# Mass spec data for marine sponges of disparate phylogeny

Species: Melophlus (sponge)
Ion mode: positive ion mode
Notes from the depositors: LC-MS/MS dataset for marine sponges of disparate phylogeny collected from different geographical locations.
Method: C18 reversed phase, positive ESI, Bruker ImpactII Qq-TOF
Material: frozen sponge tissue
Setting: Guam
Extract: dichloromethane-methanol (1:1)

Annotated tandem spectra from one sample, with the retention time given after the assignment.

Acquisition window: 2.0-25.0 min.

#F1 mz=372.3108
104.0705 100 C4H10NO2+
354.2996 55 C21H40NO3+
372.3102 51 precursor
118.0860 16 C5H12NO2+
355.3032 12
340.2848 5 C20H38NO3+
105.0740 5
97.1010 2
322.2739 2
#F2 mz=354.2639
354.2634 100 precursor
154.0496 83 C7H8NO3+
172.0604 38 C7H10NO4+
336.2531 28 C20H34NO3+
128.0704 24 C6H10NO2+
140.0708 10 C7H10NO2+
352.2484 9
126.0547 9 C6H8NO2+
155.0534 8
182.0810 7 C9H12NO3+
337.2564 5
352.2840 4
97.0288 4 C5H5O2+
113.0236 3 C5H5O3+
170.0809 3
318.2423 3
334.2376 3
104.0705 3
173.0631 2
95.0857 2
166.0868 2
109.1012 2
#F3 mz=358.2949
104.0705 100 C4H10NO2+
340.2841 35 C20H38NO3+
358.2953 31 precursor
356.2780 9
341.2872 9
324.2525 7 C19H34NO3+
326.2681 4 C19H36NO3+
105.0742 4
#F4 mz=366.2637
366.2637 100 precursor
154.0498 52 C7H8NO3+
364.3569 38
172.0602 22 C7H10NO4+
348.2538 21 C21H34NO3+
128.0704 18 C6H10NO2+
170.0809 11 C8H12NO3+
294.2790 9 C19H36NO+
95.0857 7 C7H11+
126.0544 7 C6H8NO2+
140.0707 7 C7H10NO2+
182.0815 6 C9H12NO3+
114.0549 5 C5H8NO2+
349.2554 4
81.0696 4 C6H9+
#F5 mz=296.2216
296.2210 100 precursor
166.0856 23 C9H12NO2+
140.0700 13 C7H10NO2+
95.0857 7 C7H11+
81.0695 5 C6H9+
138.0908 5 C8H12NO+
128.0697 4 C6H10NO2+
109.1016 3 C8H13+
125.0588 3 C7H9O2+
#F6 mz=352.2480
154.0495 100 C7H8NO3+
352.2480 66 precursor
172.0603 32 C7H10NO4+
336.2536 30
128.0702 26 C6H10NO2+
334.2373 15 C20H32NO3+
140.0704 15 C7H10NO2+
126.0549 13 C6H8NO2+
182.0808 11 C9H12NO3+
170.0807 8 C8H12NO3+
97.0282 8 C5H5O2+
95.0852 7 C7H11+
114.0548 6 C5H8NO2+
350.2329 5
318.2413 5
81.0699 5 C6H9+
335.2404 5
316.2260 5 C20H30NO2+
337.2549 4
#F7 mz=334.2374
154.0492 100 C7H8NO3+
334.2367 89 precursor
128.0701 61 C6H10NO2+
316.2260 57 C20H30NO2+
172.0599 38
182.0805 28 C9H12NO3+
170.0805 18 C8H12NO3+
140.0700 13 C7H10NO2+
126.0547 12 C6H8NO2+
317.2298 12
194.1167 9 C11H16NO2+
95.0855 9 C7H11+
189.1630 8 C14H21+
97.0282 8 C5H5O2+
155.0528 7
81.0698 6 C6H9+
192.1009 6 C11H14NO2+
109.1009 6 C8H13+
113.0231 5 C5H5O3+
166.0857 5 C9H12NO2+
152.0703 4 C8H10NO2+
123.0438 4
#F8 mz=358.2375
154.0496 100 C7H8NO3+
128.0704 65 C6H10NO2+
189.1635 47 C14H21+
340.2270 44 C22H30NO2+
358.2378 39 precursor
172.0602 37
182.0808 33 C9H12NO3+
91.0543 23 C7H7+
105.0699 20 C8H9+
133.1011 19 C10H13+
119.0855 18 C9H11+
93.0699 17 C7H9+
126.0547 17 C6H8NO2+
140.0705 17 C7H10NO2+
107.0856 15 C8H11+
213.1637 15 C16H21+
79.0544 14 C6H7+
170.0811 14 C8H12NO3+
147.1166 13 C11H15+
95.0854 12 C7H11+
81.0701 11 C6H9+
97.0286 11 C5H5O2+
#F9 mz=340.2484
340.2477 100 precursor
154.0496 90 C7H8NO3+
322.2370 51 C19H32NO3+
172.0602 37 C7H10NO4+
338.2682 31
128.0706 25 C6H10NO2+
126.0546 22 C6H8NO2+
140.0705 15 C7H10NO2+
323.2403 12
338.2326 9
182.0809 8 C9H12NO3+
155.0524 7
140.0340 7 C6H6NO3+
304.2267 7 C19H30NO2+
97.0287 6 C5H5O2+
152.0704 5 C8H10NO2+
164.0705 5 C9H10NO2+
114.0546 4 C5H8NO2+
95.0858 4 C7H11+
166.0861 4 C9H12NO2+
170.0814 4
113.0236 3
#F10 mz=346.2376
140.0339 100 C6H6NO3+
114.0550 95 C5H8NO2+
328.2268 62 C21H30NO2+
95.0856 38 C7H11+
346.2370 32 precursor
168.0652 31 C8H10NO3+
158.0447 30
81.0699 29 C6H9+
126.0548 29 C6H8NO2+
109.1012 29 C8H13+
215.1790 23 C16H23+
178.0859 20 C10H12NO2+
192.1017 17 C11H14NO2+
156.0653 16 C7H10NO3+
123.1170 16 C9H15+
180.1020 16 C10H14NO2+
329.2306 14
112.0393 13 C5H6NO2+
67.0545 11 C5H7+
107.0853 11 C8H11+
121.1012 10 C9H13+
191.1800 10 C14H23+
#F11 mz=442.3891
442.3889 100 precursor
85.0285 55 C4H5O2+
86.0317 4
144.1022 3 C7H14NO2+

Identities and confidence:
F1 (372.3108): Ion formula C21H42NO4+; adduct and structure open. Class: Carboxylic acids and derivatives. It comes off at 14.1 min.
F2 (354.2639): C20H36NO4+; most likely C20H35NO4 as [M+H]+. No structure assigned. It comes off at 13.6 min.
F3 (358.2949): Ion formula C20H40NO4+; adduct and structure open. Class: Carboxylic acids and derivatives. It comes off at 13.5 min.
F4 (366.2637): Ion formula C21H36NO4+; adduct and structure open. It comes off at 13.6 min.
F5 (296.2216): C17H30NO3+; most likely C17H29NO3 as [M+H]+. No structure assigned. (p = 0.95). It comes off at 13.3 min.
Chance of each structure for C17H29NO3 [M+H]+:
- CCCCCCCCCCC(=O)c1c(O)c(C)n(C)c1O (in silico): 0.16
- other: 0.84
F6 (352.2480): C20H34NO4+; most likely C20H33NO4 as [M+H]+. No structure assigned. (p = 0.92). It comes off at 13.5 min.
F7 (334.2374): Ion formula C20H32NO3+; adduct and structure open. It comes off at 14.1 min.
F8 (358.2375): C22H32NO3+; most likely C22H31NO3 as [M+H]+. No structure assigned. (p = 0.96). It comes off at 13.8 min.
F9 (340.2484): C19H34NO4+; most likely C19H33NO4 as [M+H]+. No structure assigned. (p = 0.96). It comes off at 13.4 min.
F10 (346.2376): C21H32NO3+; most likely C21H31NO3 as [M+H]+. No structure assigned. (p = 0.88). It comes off at 13.8 min.
F11 (442.3891): Ion formula C26H52NO4+; adduct and structure open. Class: Fatty Acyls. (p = 1.00). It comes off at 13.6 min.
